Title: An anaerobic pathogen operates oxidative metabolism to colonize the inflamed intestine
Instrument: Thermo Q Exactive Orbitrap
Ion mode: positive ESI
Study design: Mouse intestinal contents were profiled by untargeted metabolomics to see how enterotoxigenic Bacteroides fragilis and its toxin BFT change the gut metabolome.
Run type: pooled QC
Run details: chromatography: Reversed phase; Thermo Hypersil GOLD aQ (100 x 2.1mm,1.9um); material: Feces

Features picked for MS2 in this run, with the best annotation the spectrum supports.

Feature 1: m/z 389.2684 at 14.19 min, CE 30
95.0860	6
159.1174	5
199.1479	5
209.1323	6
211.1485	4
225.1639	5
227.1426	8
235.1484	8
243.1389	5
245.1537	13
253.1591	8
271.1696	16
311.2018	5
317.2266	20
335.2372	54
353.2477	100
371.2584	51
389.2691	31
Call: Composition C24H37O4+; not identified further. Class: Steroids and steroid derivatives. Estimated probability 1.00.

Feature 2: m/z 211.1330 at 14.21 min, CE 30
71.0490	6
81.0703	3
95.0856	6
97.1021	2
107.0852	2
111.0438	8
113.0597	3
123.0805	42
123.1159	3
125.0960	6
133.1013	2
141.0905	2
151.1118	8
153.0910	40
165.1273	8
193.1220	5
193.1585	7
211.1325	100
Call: Composition C12H19O3+; not identified further. Estimated probability 1.00.

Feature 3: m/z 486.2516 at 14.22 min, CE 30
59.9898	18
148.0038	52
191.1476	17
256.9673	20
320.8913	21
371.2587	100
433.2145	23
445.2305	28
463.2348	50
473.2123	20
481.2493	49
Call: Unknown.

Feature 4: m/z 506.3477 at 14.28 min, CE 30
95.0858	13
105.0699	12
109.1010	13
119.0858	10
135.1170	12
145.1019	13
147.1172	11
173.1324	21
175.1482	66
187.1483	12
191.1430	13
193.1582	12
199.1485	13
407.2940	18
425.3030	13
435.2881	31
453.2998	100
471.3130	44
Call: Ion C29H48NO6+, likely [M+NH4]+ of C29H44O6; structure open. Estimated probability 0.98.

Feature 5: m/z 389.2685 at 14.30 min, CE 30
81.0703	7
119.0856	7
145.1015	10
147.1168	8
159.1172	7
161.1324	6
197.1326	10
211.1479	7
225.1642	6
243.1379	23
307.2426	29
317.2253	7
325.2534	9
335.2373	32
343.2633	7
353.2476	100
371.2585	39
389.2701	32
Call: Composition C24H37O4+; not identified further. May be an in-source fragment. Estimated probability 0.94.

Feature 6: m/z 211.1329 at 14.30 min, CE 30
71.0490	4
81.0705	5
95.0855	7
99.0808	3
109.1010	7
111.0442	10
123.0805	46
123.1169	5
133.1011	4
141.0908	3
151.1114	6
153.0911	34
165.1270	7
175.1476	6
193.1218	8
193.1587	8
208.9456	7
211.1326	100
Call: Composition C12H19O3+; not identified further. Estimated probability 1.00.

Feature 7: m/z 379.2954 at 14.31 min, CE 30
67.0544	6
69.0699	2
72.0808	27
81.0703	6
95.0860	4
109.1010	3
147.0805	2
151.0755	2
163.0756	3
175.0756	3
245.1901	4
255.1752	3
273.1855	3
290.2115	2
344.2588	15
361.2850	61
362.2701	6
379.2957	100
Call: Ion C22H39N2O3+, likely [M+H]+ of C22H38N2O3; structure open. Estimated probability 0.88.

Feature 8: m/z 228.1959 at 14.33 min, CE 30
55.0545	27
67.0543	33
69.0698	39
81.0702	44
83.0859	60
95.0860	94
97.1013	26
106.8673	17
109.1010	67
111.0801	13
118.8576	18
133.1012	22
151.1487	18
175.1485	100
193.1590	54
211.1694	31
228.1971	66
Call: Composition C13H26NO2+; not identified further. Estimated probability 1.00.
